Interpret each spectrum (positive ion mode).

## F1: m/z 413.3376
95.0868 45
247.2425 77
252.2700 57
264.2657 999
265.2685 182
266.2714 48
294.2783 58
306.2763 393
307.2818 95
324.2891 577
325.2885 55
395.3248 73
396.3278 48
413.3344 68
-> Likely formula C23H44N2O4 ([M+H]+, ion C23H45N2O4+). Class: Carboxylic acids and derivatives. Observed at 325 s.
Peaks:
395.3248 C23H43N2O3+ loss of H2O
324.2891 C20H38NO2+ loss of C3H7NO2
306.2763 C20H36NO+
294.2783 C19H36NO+
264.2657 C18H34N+
252.2700 C17H34N+
247.2425 C18H31+
95.0868 C7H11+

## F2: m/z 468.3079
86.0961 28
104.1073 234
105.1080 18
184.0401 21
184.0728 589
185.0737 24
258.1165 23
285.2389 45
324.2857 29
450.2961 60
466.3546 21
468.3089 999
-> lysophosphatidylcholine; LPC 14:0; C22H46NO7P; [M+H]+. Observed at 326 s.
Peaks:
468.3089 C22H47NO7P+ precursor
450.2961 C22H45NO6P+ loss of H2O
324.2857 C20H38NO2+
285.2389 C17H33O3+
184.0728 C5H15NO4P+
104.1073 C5H14NO+
86.0961 C5H12N+

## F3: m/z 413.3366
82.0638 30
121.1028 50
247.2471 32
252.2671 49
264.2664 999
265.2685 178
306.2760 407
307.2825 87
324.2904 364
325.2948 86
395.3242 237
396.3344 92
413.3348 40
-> Likely formula C23H44N2O4 ([M+H]+, ion C23H45N2O4+). Class: Carboxylic acids and derivatives. Observed at 326 s.
Peaks:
413.3348 C23H45N2O4+ precursor
395.3242 C23H43N2O3+ loss of H2O
324.2904 C20H38NO2+ loss of C3H7NO2
306.2760 C20H36NO+
264.2664 C18H34N+
252.2671 C17H34N+

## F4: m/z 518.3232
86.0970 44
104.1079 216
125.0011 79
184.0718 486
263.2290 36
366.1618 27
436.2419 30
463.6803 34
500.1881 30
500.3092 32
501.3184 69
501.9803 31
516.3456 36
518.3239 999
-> LPC 18:3, C26H48NO7P, [M+H]+; lysophosphatidylcholine by its class-specific fragments. Observed at 329 s.
Peaks:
518.3239 C26H49NO7P+ precursor
500.3092 C26H47NO6P+ loss of H2O
436.2419 C20H39NO7P+ loss of C6H10
184.0718 C5H15NO4P+
125.0011 C2H6O4P+
104.1079 C5H14NO+
86.0970 C5H12N+

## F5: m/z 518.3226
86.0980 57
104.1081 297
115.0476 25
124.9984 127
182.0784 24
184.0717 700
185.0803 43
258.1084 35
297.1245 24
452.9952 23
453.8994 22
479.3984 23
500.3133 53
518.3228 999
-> Level 3: LPC 18:3 | C26H48NO7P | [M+H]+. Observed at 331 s.
Peaks:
518.3228 C26H49NO7P+ precursor
500.3133 C26H47NO6P+ loss of H2O
258.1084 C8H21NO6P+
185.0803 C9H13O4+
184.0717 C5H15NO4P+
124.9984 C2H6O4P+
104.1081 C5H14NO+
86.0980 C5H12N+

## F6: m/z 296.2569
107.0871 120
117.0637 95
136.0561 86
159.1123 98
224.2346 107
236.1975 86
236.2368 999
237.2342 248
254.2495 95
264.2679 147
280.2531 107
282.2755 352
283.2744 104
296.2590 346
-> Composition C18H34NO2+; not identified further. Observed at 334 s.
Peaks:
296.2590 C18H34NO2+ precursor
254.2495 C16H32NO+ loss of C2H2O
236.2368 C16H30N+ loss of C2H4O2
236.1975 C15H26NO+ loss of C3H8O
224.2346 C15H30N+ loss of C3H4O2
107.0871 C8H11+

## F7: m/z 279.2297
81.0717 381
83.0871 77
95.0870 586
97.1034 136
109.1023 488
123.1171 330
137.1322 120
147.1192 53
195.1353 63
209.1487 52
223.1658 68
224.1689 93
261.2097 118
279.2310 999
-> Composition C18H31O2+; not identified further. May be an in-source fragment. Observed at 337 s.
Peaks:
279.2310 C18H31O2+ precursor
195.1353 C12H19O2+ loss of C6H12
137.1322 C10H17+
123.1171 C9H15+
109.1023 C8H13+
95.0870 C7H11+
83.0871 C6H11+

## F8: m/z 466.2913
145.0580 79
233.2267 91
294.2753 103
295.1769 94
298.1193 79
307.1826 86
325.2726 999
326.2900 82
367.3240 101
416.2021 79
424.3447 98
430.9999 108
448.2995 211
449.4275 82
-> Lipid: LPE 17:1 (C22H44NO7P, [M+H]+). Double-bond position and branching are not determined. Observed at 346 s.
Peaks:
325.2726 C20H37O3+
294.2753 C19H36NO+
233.2267 C17H29+

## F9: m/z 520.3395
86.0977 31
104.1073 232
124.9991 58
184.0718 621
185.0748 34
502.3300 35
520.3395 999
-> Level 3: LPC 18:2 | C26H50NO7P | [M+H]+. Double-bond position and branching are not determined. Observed at 349 s.
Peaks:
520.3395 C26H51NO7P+ precursor
502.3300 C26H49NO6P+ loss of H2O
184.0718 C5H15NO4P+
124.9991 C2H6O4P+
104.1073 C5H14NO+
86.0977 C5H12N+

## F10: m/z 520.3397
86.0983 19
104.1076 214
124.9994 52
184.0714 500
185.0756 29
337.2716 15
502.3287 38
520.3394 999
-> Lipid: LPC 18:2 (C26H50NO7P, [M+H]+). Double-bond position and branching are not determined. Observed at 350 s.
Peaks:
520.3394 C26H51NO7P+ precursor
502.3287 C26H49NO6P+ loss of H2O
184.0714 C5H15NO4P+
124.9994 C2H6O4P+
104.1076 C5H14NO+

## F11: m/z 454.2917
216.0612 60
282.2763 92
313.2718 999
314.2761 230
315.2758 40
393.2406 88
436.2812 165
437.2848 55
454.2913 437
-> lysophosphatidylethanolamine; LPE 16:0; C21H44NO7P; [M+H]+. Observed at 351 s.
Peaks:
454.2913 C21H45NO7P+ precursor
436.2812 C21H43NO6P+ loss of H2O
393.2406 C19H38O6P+ loss of C2H7NO
313.2718 C19H37O3+
282.2763 C18H36NO+
216.0612 C5H15NO6P+

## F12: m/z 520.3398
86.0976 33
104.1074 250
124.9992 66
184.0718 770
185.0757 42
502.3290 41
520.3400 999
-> LPC 18:2, C26H50NO7P, [M+H]+; lysophosphatidylcholine by its class-specific fragments. The chain is known only by its carbons and double bonds. Observed at 351 s.
Peaks:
520.3400 C26H51NO7P+ precursor
502.3290 C26H49NO6P+ loss of H2O
184.0718 C5H15NO4P+
124.9992 C2H6O4P+
104.1074 C5H14NO+
86.0976 C5H12N+

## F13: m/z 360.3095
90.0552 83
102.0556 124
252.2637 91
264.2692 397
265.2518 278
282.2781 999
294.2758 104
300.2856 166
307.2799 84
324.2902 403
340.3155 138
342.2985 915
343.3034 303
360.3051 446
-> Tentative: Cer 20:0;O3 (C20H41NO4, [M+H]+). Class: ceramide. Observed at 351 s.
Peaks:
342.2985 C20H40NO3+ loss of H2O
324.2902 C20H38NO2+ loss of 2 H2O
300.2856 C18H38NO2+ loss of C2H4O2
294.2758 C19H36NO+ loss of CH6O3
282.2781 C18H36NO+ loss of C2H6O3
265.2518 C18H33O+ loss of C2H9NO3
264.2692 C18H34N+ loss of C2H8O4
102.0556 C4H8NO2+

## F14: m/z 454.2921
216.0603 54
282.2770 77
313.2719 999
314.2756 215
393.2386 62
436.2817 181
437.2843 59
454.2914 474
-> [M+H]+ of LPE 16:0, C21H44NO7P (rule-based lipid annotation). Observed at 352 s.
Peaks:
454.2914 C21H45NO7P+ precursor
436.2817 C21H43NO6P+ loss of H2O
393.2386 C19H38O6P+ loss of C2H7NO
313.2719 C19H37O3+
282.2770 C18H36NO+
216.0603 C5H15NO6P+

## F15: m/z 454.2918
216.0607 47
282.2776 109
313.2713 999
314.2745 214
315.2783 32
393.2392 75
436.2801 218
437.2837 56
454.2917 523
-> lysophosphatidylethanolamine; LPE 16:0; C21H44NO7P; [M+H]+. The spectrum gives chain length, not branching or attachment site. Observed at 353 s.
Peaks:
454.2917 C21H45NO7P+ precursor
436.2801 C21H43NO6P+ loss of H2O
393.2392 C19H38O6P+ loss of C2H7NO
313.2713 C19H37O3+
282.2776 C18H36NO+
216.0607 C5H15NO6P+

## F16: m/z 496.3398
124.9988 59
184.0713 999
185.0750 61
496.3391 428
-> Composition C24H51NO7P+; not identified further. Class: Glycerophospholipids. Observed at 355 s.
Peaks:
496.3391 C24H51NO7P+ precursor
184.0713 C5H15NO4P+
124.9988 C2H6O4P+

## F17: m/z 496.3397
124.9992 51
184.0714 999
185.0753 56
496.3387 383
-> Composition C24H51NO7P+; not identified further. Class: Glycerophospholipids. Observed at 356 s.
Peaks:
496.3387 C24H51NO7P+ precursor
184.0714 C5H15NO4P+
124.9992 C2H6O4P+

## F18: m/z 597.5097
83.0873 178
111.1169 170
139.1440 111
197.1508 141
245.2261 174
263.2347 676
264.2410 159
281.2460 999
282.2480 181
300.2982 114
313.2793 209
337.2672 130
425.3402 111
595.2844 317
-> Composition C36H69O6+; not identified further. Class: Fatty Acyls. Observed at 359 s.
Peaks:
281.2460 C18H33O2+
263.2347 C18H31O+
245.2261 C18H29+
197.1508 C12H21O2+
111.1169 C8H15+

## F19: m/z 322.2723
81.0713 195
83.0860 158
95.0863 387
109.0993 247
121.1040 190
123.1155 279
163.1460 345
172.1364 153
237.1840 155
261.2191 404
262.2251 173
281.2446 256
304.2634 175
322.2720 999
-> Composition C20H36NO2+; not identified further. Observed at 360 s.
Peaks:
322.2720 C20H36NO2+ precursor
304.2634 C20H34NO+ loss of H2O
281.2446 C18H33O2+ loss of C2H3N
261.2191 C18H29O+ loss of C2H7NO
237.1840 C15H25O2+ loss of C5H11N
163.1460 C12H19+
123.1155 C9H15+
109.0993 C8H13+
95.0863 C7H11+
83.0860 C6H11+
81.0713 C6H9+

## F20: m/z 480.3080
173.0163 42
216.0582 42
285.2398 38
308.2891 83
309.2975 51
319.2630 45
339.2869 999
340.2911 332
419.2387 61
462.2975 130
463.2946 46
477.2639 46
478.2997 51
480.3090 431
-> Fragments are those of a lysophosphatidylethanolamine. Mass fits LPE 18:1, C23H46NO7P, as [M+H]+. Observed at 360 s.
Peaks:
480.3090 C23H47NO7P+ precursor
462.2975 C23H45NO6P+ loss of H2O
339.2869 C21H39O3+
319.2630 C21H35O2+

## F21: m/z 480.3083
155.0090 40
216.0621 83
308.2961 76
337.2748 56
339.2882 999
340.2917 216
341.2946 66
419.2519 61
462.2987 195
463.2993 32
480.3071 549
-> Lipid: LPE 18:1 (C23H46NO7P, [M+H]+). Observed at 361 s.
Peaks:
480.3071 C23H47NO7P+ precursor
462.2987 C23H45NO6P+ loss of H2O
419.2519 C21H40O6P+ loss of C2H7NO
339.2882 C21H39O3+
337.2748 C21H37O3+
308.2961 C20H38NO+
216.0621 C5H15NO6P+

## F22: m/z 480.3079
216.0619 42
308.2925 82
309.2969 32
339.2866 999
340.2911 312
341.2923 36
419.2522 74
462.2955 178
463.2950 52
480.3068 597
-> Level 3: LPE 18:1 | C23H46NO7P | [M+H]+. Observed at 362 s.
Peaks:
480.3068 C23H47NO7P+ precursor
462.2955 C23H45NO6P+ loss of H2O
419.2522 C21H40O6P+ loss of C2H7NO
339.2866 C21H39O3+
308.2925 C20H38NO+
216.0619 C5H15NO6P+

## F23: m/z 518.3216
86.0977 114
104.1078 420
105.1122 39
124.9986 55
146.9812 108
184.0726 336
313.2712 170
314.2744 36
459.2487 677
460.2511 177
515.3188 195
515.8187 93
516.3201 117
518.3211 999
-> Level 3: C24H50NO7P | [M+Na]+ | LPC 16:0 or isomer. Class: lysophosphatidylcholine. Observed at 363 s.
Peaks:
518.3211 C24H50NNaO7P+ precursor
459.2487 C21H41NaO7P+ loss of C3H9N
313.2712 C19H37O3+
146.9812 C2H5NaO4P+
104.1078 C5H14NO+
86.0977 C5H12N+

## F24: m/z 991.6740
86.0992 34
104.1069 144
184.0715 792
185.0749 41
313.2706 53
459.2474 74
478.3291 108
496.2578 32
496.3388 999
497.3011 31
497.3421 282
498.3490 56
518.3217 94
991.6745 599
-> Composition C48H101N2O14P2+; not identified further. Class: Glycerophospholipids. Observed at 363 s.
Peaks:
991.6745 C48H101N2O14P2+ precursor
313.2706 C19H37O3+
184.0715 C5H15NO4P+
104.1069 C5H14NO+

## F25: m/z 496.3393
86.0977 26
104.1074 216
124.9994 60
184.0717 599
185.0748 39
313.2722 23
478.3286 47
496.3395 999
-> lysophosphatidylcholine; LPC 16:0; C24H50NO7P; [M+H]+. Observed at 363 s.
Peaks:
496.3395 C24H51NO7P+ precursor
478.3286 C24H49NO6P+ loss of H2O
184.0717 C5H15NO4P+
124.9994 C2H6O4P+
104.1074 C5H14NO+
86.0977 C5H12N+

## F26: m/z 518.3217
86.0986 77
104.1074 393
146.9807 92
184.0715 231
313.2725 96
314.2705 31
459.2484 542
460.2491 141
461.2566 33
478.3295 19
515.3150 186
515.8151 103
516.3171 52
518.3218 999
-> Tentative: LPC 16:0 (C24H50NO7P, [M+Na]+). Branching and the place of the chain on the backbone are not determined. Class: lysophosphatidylcholine. Observed at 364 s.
Peaks:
518.3218 C24H50NNaO7P+ precursor
459.2484 C21H41NaO7P+ loss of C3H9N
313.2725 C19H37O3+
146.9807 C2H5NaO4P+
104.1074 C5H14NO+

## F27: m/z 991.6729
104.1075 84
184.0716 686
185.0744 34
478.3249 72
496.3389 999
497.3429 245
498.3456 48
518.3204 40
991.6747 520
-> Composition C48H101N2O14P2+; not identified further. Class: Glycerophospholipids. Observed at 364 s.
Peaks:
991.6747 C48H101N2O14P2+ precursor
184.0716 C5H15NO4P+
104.1075 C5H14NO+

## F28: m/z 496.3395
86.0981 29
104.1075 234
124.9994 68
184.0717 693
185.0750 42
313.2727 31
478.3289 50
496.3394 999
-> lysophosphatidylcholine; LPC 16:0; C24H50NO7P; [M+H]+. The spectrum gives chain length, not branching or attachment site. Observed at 364 s.
Peaks:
496.3394 C24H51NO7P+ precursor
478.3289 C24H49NO6P+ loss of H2O
313.2727 C19H37O3+
184.0717 C5H15NO4P+
124.9994 C2H6O4P+
104.1075 C5H14NO+

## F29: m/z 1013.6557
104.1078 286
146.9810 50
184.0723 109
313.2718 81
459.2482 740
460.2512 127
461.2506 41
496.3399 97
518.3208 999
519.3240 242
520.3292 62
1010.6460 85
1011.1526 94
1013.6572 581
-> Composition C48H100N2NaO14P2+; not identified further. Class: Glycerophospholipids. Observed at 365 s.
Peaks:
1013.6572 C48H100N2NaO14P2+ precursor
104.1078 C5H14NO+

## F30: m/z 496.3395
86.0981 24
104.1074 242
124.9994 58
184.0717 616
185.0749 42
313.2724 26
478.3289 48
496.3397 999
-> Level 3: LPC 16:0 | C24H50NO7P | [M+H]+. Observed at 365 s.
Peaks:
496.3397 C24H51NO7P+ precursor
478.3289 C24H49NO6P+ loss of H2O
313.2724 C19H37O3+
184.0717 C5H15NO4P+
124.9994 C2H6O4P+
104.1074 C5H14NO+

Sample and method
Sample origin: Homo sapiens
MS platform: impact
This injection: time: day 12; extract: ethanol-water (9:1); clinical group: healthy; material: feces; method: C18 reverse phase, ESI positive, Maxis Impact HD
Study: Malawi Legume Study
MassIVE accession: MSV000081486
